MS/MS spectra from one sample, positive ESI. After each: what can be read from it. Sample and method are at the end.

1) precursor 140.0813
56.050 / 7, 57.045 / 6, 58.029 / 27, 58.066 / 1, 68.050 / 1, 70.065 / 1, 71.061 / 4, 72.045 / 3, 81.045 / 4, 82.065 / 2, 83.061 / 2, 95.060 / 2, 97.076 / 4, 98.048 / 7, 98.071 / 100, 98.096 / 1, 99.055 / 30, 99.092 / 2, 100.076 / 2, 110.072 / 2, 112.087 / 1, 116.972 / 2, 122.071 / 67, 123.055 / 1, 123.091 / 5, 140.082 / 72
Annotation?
Fragment formulas: 122.071 C6H8N3+, 99.055 C4H7N2O+, 98.071 C4H8N3+. Ion formula C6H10N3O+; adduct and structure open. (p = 0.99). It comes off at 11.1 min.

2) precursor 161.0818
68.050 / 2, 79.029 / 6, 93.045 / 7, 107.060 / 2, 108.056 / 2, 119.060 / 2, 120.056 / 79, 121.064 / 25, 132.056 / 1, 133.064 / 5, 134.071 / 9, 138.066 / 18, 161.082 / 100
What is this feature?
Assigned ions: 134.071 C7H8N3+, 120.056 C6H6N3+, 93.045 C5H5N2+, 79.029 C4H3N2+. Ion formula C8H9N4+; adduct and structure open. (p = 1.00). It comes off at 11.0 min.

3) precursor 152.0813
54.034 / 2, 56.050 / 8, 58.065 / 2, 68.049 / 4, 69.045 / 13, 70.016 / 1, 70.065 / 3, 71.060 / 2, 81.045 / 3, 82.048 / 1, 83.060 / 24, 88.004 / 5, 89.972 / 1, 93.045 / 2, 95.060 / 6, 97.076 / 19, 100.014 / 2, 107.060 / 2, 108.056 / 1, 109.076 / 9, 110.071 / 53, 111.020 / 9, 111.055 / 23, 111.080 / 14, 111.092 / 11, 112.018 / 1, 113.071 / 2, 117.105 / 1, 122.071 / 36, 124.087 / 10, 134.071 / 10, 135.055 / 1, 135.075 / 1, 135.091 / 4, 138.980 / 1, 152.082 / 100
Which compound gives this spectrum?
Assigned ions: 122.071 C6H8N3+, 111.055 C5H7N2O+, 110.071 C5H8N3+, 83.060 C4H7N2+. Ion formula C7H10N3O+; adduct and structure open. (p = 0.94). It comes off at 11.0 min.

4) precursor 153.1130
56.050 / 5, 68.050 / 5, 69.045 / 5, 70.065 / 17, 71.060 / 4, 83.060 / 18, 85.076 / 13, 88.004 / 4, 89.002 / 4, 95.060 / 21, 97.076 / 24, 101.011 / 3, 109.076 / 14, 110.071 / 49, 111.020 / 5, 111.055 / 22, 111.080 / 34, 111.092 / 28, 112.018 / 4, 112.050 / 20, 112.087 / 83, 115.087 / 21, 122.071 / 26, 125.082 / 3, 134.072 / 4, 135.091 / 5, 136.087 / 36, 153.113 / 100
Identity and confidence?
Peaks explained: 136.087 C7H10N3+, 112.087 C5H10N3+, 110.071 C5H8N3+. Ion formula C7H13N4+; adduct and structure open. (p = 0.98). It comes off at 11.0 min.

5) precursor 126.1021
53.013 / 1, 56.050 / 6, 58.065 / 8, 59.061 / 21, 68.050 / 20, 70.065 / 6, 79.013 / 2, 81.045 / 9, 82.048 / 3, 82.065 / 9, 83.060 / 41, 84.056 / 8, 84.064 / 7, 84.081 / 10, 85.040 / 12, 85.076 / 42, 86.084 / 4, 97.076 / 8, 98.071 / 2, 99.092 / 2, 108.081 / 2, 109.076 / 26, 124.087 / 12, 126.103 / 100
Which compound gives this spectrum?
Fragments: 109.076 C6H9N2+, 85.076 C4H9N2+, 83.060 C4H7N2+, 59.061 C2H7N2+. Ion formula C6H12N3+; adduct and structure open. (p = 1.00). It comes off at 11.1 min.

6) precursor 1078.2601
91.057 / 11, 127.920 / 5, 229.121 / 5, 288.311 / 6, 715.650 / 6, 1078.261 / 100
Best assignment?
Unassigned. It comes off at 11.0 min.

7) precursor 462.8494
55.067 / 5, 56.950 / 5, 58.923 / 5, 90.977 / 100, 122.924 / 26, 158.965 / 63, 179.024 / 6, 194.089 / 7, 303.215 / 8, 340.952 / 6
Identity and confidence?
No annotation. It comes off at 11.0 min.

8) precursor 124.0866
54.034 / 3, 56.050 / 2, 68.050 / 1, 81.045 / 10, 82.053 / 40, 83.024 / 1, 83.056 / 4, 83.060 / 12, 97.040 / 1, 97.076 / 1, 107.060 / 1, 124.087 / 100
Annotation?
Ion formula C6H10N3+; adduct and structure open. (p = 1.00). It comes off at 11.0 min.

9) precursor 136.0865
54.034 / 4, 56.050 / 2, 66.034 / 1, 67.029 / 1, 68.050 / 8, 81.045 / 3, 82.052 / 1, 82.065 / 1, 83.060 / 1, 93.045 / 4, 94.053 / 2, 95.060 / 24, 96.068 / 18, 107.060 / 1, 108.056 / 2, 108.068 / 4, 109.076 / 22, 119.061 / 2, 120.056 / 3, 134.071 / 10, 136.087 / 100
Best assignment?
Fragments: 109.076 C6H9N2+, 95.060 C5H7N2+, 93.045 C5H5N2+, 81.045 C4H5N2+, 68.050 C4H6N+, 54.034 C3H4N+. Ion formula C7H10N3+; adduct and structure open. (p = 1.00). It comes off at 11.0 min.

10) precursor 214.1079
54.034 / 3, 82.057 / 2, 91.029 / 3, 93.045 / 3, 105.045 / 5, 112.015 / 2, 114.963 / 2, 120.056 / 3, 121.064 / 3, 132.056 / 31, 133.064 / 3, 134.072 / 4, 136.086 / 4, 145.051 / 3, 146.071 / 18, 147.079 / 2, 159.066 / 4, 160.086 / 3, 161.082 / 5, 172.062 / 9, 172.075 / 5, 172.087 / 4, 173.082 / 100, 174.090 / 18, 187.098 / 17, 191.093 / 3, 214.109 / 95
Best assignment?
Ion formula C11H12N5+; adduct and structure open. (p = 1.00). It comes off at 11.1 min.

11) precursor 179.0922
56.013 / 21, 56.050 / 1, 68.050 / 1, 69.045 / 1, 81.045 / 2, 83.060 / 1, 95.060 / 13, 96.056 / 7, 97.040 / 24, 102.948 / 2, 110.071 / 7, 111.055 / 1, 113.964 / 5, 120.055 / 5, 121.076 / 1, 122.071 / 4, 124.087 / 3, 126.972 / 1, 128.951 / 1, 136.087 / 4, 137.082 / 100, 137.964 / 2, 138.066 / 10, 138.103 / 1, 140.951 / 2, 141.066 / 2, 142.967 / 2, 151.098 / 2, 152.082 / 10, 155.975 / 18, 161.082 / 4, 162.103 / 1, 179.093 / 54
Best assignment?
Assigned ions: 137.082 C6H9N4+, 97.040 C4H5N2O+, 95.060 C5H7N2+, 56.013 C2H2NO+. Best ion formula, uncertain: C8H11N4O+. (p = 0.80). It comes off at 11.0 min.

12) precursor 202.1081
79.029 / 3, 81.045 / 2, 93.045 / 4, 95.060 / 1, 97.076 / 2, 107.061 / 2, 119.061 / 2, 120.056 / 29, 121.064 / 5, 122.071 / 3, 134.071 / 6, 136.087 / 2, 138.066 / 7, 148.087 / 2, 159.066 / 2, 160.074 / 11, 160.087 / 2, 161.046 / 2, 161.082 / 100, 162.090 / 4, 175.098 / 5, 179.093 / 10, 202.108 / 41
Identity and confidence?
Fragments: 161.082 C8H9N4+, 120.056 C6H6N3+. Ion formula C10H12N5+; adduct and structure open. (p = 0.99). It comes off at 11.0 min.

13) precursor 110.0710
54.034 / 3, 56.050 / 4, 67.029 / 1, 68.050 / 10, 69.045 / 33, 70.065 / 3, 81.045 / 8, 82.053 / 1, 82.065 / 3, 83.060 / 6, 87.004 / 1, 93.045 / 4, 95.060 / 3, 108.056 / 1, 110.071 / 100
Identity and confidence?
Assigned ions: 93.045 C5H5N2+, 83.060 C4H7N2+, 81.045 C4H5N2+, 69.045 C3H5N2+, 68.050 C4H6N+, 56.050 C3H6N+. Ion formula C5H8N3+; adduct and structure open. (p = 1.00). It comes off at 11.0 min.

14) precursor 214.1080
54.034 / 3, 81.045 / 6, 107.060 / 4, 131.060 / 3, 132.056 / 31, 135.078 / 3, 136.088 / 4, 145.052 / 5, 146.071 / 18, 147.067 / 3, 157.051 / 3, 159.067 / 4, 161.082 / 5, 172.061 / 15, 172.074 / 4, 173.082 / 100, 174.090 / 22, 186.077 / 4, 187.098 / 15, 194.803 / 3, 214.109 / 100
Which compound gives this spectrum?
Fragments: 187.098 C10H11N4+, 173.082 C9H9N4+, 172.061 C8H6N5+, 146.071 C8H8N3+, 132.056 C7H6N3+, 81.045 C4H5N2+. Ion formula C11H12N5+; adduct and structure open. (p = 1.00). It comes off at 11.0 min.

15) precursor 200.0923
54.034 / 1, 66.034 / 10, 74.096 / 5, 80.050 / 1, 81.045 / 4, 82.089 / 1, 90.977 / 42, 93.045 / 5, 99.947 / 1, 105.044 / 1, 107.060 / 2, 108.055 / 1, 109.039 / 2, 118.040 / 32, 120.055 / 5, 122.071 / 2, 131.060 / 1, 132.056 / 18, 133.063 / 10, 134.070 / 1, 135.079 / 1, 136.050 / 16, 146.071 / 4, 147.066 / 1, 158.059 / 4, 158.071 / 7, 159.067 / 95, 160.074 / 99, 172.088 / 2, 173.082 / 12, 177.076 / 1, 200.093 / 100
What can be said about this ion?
Ion formula C10H10N5+; adduct and structure open. (p = 0.95). It comes off at 11.0 min.

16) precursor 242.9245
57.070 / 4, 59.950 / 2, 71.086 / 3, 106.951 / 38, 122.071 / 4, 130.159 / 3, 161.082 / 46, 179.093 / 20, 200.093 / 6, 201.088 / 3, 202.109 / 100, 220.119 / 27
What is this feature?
Unassigned. It comes off at 11.0 min.

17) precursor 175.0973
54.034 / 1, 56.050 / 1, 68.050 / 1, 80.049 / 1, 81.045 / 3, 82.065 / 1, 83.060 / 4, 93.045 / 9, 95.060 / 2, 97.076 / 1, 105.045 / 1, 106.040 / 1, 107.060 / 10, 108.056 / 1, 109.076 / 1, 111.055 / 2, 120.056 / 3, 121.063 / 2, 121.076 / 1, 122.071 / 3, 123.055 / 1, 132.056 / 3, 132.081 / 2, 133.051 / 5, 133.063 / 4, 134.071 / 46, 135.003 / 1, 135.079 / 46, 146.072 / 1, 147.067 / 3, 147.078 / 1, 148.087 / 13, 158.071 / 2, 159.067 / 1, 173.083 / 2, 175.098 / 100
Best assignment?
Ion formula C9H11N4+; adduct and structure open. (p = 0.97). It comes off at 11.0 min.

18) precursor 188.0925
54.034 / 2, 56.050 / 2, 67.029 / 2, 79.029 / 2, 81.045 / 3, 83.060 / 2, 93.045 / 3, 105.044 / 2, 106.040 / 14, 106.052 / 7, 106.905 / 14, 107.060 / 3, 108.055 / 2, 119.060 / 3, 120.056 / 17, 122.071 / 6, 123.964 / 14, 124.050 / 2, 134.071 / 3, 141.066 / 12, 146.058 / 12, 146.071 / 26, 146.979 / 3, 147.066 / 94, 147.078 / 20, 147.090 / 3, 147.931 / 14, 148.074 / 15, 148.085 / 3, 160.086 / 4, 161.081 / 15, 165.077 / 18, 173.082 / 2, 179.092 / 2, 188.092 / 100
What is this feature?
Main product ions: 161.081 C8H9N4+, 147.066 C7H7N4+, 146.071 C8H8N3+, 122.071 C6H8N3+, 120.056 C6H6N3+, 106.040 C5H4N3+. Ion formula C9H10N5+; adduct and structure open. (p = 0.99). It comes off at 11.0 min.

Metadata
Sample origin: Panthera tigris
Acquired on: Q Exactive
Extract: 50% methanol
Material: feces
Method: LC-MS/MS, Q Exactive, DDA
Title: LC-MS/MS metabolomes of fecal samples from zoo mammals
Keywords: Feces
